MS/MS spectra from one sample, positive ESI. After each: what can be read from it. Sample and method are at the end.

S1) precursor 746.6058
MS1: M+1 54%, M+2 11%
x=81.070 y=33, x=83.085 y=33, x=85.101 y=412 <C6H13+>, x=89.060 y=132, x=95.085 y=43 <C7H11+>, x=97.101 y=37, x=99.117 y=44 <C7H15+>, x=109.101 y=33, x=113.132 y=34, x=133.086 y=143, x=177.112 y=36, x=184.073 y=99 <C5H15NO4P+>, x=322.310 y=87 <C21H40NO+>, x=605.586 y=999 <C40H77O3+>, x=606.591 y=129
Result: The ion is C42H85NO7P+. (p = 1.00). Retention 17.7 min. Energy setting: 30.

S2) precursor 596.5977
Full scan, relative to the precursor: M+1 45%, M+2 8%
x=95.085 y=41 <C7H11+>, x=152.843 y=42, x=232.769 y=49, x=238.253 y=89 <C16H32N+>, x=252.269 y=155, x=256.264 y=86 <C16H34NO+>, x=270.280 y=185 <C17H36NO+>, x=288.289 y=46 <C17H38NO2+>, x=326.348 y=83, x=340.358 y=51, x=505.372 y=44, x=525.449 y=47, x=538.933 y=44, x=554.837 y=44, x=560.576 y=57 <C38H74NO+>, x=578.586 y=999 <C38H76NO2+>, x=579.592 y=61
Result: C38H78NO3+; most likely C38H77NO3 as [M+H]+. No structure assigned. Class: Sphingolipids. (p = 0.99). Retention 17.7 min. Energy setting: 30.

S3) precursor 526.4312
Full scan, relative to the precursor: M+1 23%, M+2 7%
x=85.956 y=101, x=88.112 y=231, x=89.059 y=999, x=133.086 y=939, x=177.112 y=245, x=242.791 y=109, x=249.994 y=133, x=301.228 y=123, x=327.200 y=189 <C14H31O8+>
Result: The ion is C27H60NO8+. (p = 0.99). Retention 17.7 min. Energy setting: 30.

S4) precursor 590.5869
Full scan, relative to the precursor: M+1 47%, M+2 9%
x=238.253 y=119 <C16H32N+>, x=250.253 y=999 <C17H32N+>, x=251.257 y=39, x=268.263 y=168 <C17H34NO+>, x=590.587 y=38 <C39H76NO2+ precursor>
Result: The ion is C39H76NO2+. Class: Sphingolipids. (p = 1.00). Retention 17.7 min. Energy setting: 30.

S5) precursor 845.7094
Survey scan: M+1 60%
x=184.073 y=999 <C5H15NO4P+>
Result: The ion is C48H98N2O7P+. (p = 0.98). Retention 17.7 min. Energy setting: 30.

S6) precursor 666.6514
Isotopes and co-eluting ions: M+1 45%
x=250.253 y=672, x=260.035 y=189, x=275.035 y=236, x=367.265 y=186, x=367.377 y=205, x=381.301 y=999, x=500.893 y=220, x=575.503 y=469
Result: Not annotated. Retention 17.7 min. Energy setting: 30.

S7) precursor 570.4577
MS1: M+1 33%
x=89.059 y=999 <C4H9O2+>, x=133.086 y=924 <C6H13O3+>, x=177.112 y=417 <C8H17O4+>, x=547.245 y=145
Result: C29H64NO9+; most likely C29H60O9 as [M+NH4]+. No structure assigned. Class: Organooxygen compounds. (p = 0.94). Retention 17.7 min. Energy setting: 30.
Structure candidates for C29H60O9 [M+NH4]+, most likely first: CCCCCCCCCCCC(C)OCCOCCOCCOCCOCCOCCOCCOCCO 26% | CCCCCCCCCCCCCOCCOCCOCCOCCOCCOCCOCCOCCO 14% | CCCCCCCCCCC(CC)OCCOCCOCCOCCOCCOCCOCCOCCO (in silico) 4% | CCCCCCC(CCCCCC)OCCOCCOCCOCCOCCOCCOCCOCCO (in silico) 3% | none of these 53%

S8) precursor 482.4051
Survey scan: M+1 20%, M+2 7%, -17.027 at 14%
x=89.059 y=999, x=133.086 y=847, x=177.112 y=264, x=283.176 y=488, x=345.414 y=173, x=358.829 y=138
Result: C25H56NO7+; most likely C25H52O7 as [M+NH4]+. No structure assigned. Class: Organooxygen compounds. (p = 0.93). Retention 17.7 min. Energy setting: 30.
Structure candidates for C25H52O7 [M+NH4]+, most likely first: CCCCCCCCCCCCCOCCOCCOCCOCCOCCOCCO 28% | CCCCCCCCCCCC(C)OCCOCCOCCOCCOCCOCCO (in silico) 6% | none of these 66%

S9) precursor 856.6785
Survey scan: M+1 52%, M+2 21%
x=184.073 y=999 <C5H15NO4P+>
Result: C49H95NO8P+; most likely C49H94NO8P as [M+H]+. No structure assigned. Class: Glycerophospholipids. (p = 0.98). Retention 17.8 min. Energy setting: 30.

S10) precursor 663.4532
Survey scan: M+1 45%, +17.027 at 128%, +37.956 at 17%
x=72.885 y=36, x=250.219 y=34, x=250.251 y=42, x=383.142 y=65, x=439.205 y=240, x=495.266 y=999 <C30H40O4P+>, x=496.268 y=51, x=528.811 y=40, x=551.329 y=457 <C34H48O4P+>, x=607.393 y=263, x=656.828 y=37
Result: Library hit: Tris(2,4-di-tert-butylphenyl)phosphate; C42H63O4P; [M+H]+; CC(C)(C)c1ccc(OP(=O)(Oc2ccc(C(C)(C)C)cc2C(C)(C)C)Oc2ccc(C(C)(C)C)cc2C(C)(C)C)c(C(C)(C)C)c1. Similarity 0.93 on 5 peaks. Retention 17.8 min. Energy setting: 30.

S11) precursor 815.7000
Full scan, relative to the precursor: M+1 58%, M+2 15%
x=184.073 y=999 <C5H15NO4P+>
Result: C47H96N2O6P+; most likely C47H95N2O6P as [M+H]+. No structure assigned. Class: Sphingolipids. (p = 0.95). Retention 17.8 min. Energy setting: 30.

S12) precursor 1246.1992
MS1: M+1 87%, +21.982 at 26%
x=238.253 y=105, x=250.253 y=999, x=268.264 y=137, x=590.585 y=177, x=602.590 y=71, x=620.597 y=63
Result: No confident match or formula. Retention 17.8 min. Energy setting: 30.

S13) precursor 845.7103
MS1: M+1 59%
x=184.073 y=999 <C5H15NO4P+>, x=185.077 y=177, x=186.077 y=56
Result: The ion is C48H98N2O7P+. (p = 0.98). Retention 17.8 min. Energy setting: 30.

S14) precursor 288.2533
x=88.076 y=516 <C4H10NO+>, x=106.086 y=999 <C4H12NO2+>, x=118.020 y=151, x=121.892 y=161, x=227.200 y=210 <C14H27O2+>, x=288.253 y=208 <C16H34NO3+ precursor>
Result: [M+H]+ of C16H33NO3: Lauryl diethanolamide, CCCCCCCCCCCC(=O)N(CCO)CCO, or an isomer much like it. Class: Fatty Acyls. (p = 0.98). Retention 17.8 min. Energy setting: 30.
Structure candidates for C16H33NO3 [M+H]+, most likely first: Lauryl diethanolamide, CCCCCCCCCCCC(=O)N(CCO)CCO 16% | none of these 84%

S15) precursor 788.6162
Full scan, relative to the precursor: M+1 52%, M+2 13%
x=83.085 y=42 <C6H11+>, x=85.101 y=31, x=95.085 y=78 <C7H11+>, x=97.101 y=50 <C7H13+>, x=109.101 y=71 <C8H13+>, x=184.073 y=121 <C5H15NO4P+>, x=265.253 y=47 <C18H33O+>, x=308.295 y=44 <C20H38NO+>, x=647.597 y=999 <C42H79O4+>, x=648.604 y=86 <C38H83NO4P+>
Result: The ion is C44H87NO8P+. Class: Glycerophospholipids. (p = 1.00). Retention 17.8 min. Energy setting: 30.

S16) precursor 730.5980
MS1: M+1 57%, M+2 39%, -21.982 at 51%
x=81.070 y=257 <C6H9+>, x=83.085 y=344 <C6H11+>, x=85.065 y=255 <C5H9O+>, x=95.086 y=584 <C7H11+>, x=107.085 y=320 <C8H11+>, x=117.070 y=256 <C9H9+>, x=119.085 y=319 <C9H11+>, x=131.086 y=273 <C10H11+>, x=133.101 y=287 <C10H13+>, x=159.102 y=773 <C8H15O3+>, x=201.164 y=349 <C15H21+>, x=339.288 y=999 <C21H39O3+>, x=392.298 y=292, x=409.334 y=388 <C28H43NO+•>, x=411.346 y=997 <C25H47O4+>, x=437.364 y=310 <C30H47NO+•>, x=443.323 y=250, x=611.495 y=368
Result: The ion is C45H80NO6+. Class: Glycerolipids. (p = 0.97). Retention 17.8 min. Energy setting: 30.

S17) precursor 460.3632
x=58.981 y=255, x=58.985 y=208, x=88.112 y=491, x=102.127 y=478, x=118.856 y=269, x=119.085 y=999 <C9H11+>, x=159.065 y=926 <C7H11O4+>, x=306.812 y=266, x=383.315 y=336 <C23H43O4+>
Result: The ion is C25H50NO6+. (p = 0.96). Retention 17.8 min. Energy setting: 30.

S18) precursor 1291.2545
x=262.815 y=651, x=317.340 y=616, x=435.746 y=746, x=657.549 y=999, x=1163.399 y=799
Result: No annotation. Retention 17.8 min. Energy setting: 30.

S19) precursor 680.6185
x=81.070 y=55 <C6H9+>, x=83.085 y=50 <C6H11+>, x=95.085 y=107 <C7H11+>, x=97.101 y=59 <C7H13+>, x=109.101 y=76 <C8H13+>, x=111.117 y=38, x=121.101 y=49 <C9H13+>, x=135.117 y=56 <C10H15+>, x=247.243 y=39, x=265.252 y=122 <C18H33O+>, x=381.300 y=999 <C23H41O4+>, x=382.305 y=83, x=409.335 y=35, x=575.502 y=36, x=603.535 y=165
Result: Best ion formula, uncertain: C42H82NO5+. Retention 17.8 min. Energy setting: 30.

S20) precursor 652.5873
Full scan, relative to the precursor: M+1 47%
x=81.070 y=311 <C6H9+>, x=95.085 y=557 <C7H11+>, x=97.101 y=319 <C7H13+>, x=109.101 y=370 <C8H13+>, x=250.253 y=400 <C17H32N+>, x=339.289 y=494 <C21H39O3+>, x=340.293 y=937, x=341.295 y=379, x=353.305 y=600, x=354.307 y=838, x=355.309 y=323, x=369.299 y=999 <C22H41O4+>, x=381.300 y=577 <C23H41O4+>, x=395.317 y=673, x=409.331 y=387 <C25H45O4+>, x=535.472 y=295 <C34H63O4+>, x=549.488 y=438 <C35H65O4+>, x=619.558 y=755
Result: The ion is C40H78NO5+. (p = 0.91). Retention 17.8 min. Energy setting: 30.

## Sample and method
Organism: Caenorhabditis elegans
MS platform: Thermo Orbitrap ID-X Tribrid
This injection: medium: NGM plates with OP50, 51 mM NaCl; time: day 1 adult; material: whole worms (day 1 adults); method: positive mode lipidomics, C18; genotype: wild type; chromatography: Reversed phase; Thermo Accucore Vanquish C18+ UHPLC (100 x 2.1mm, 1.5um)
Dataset: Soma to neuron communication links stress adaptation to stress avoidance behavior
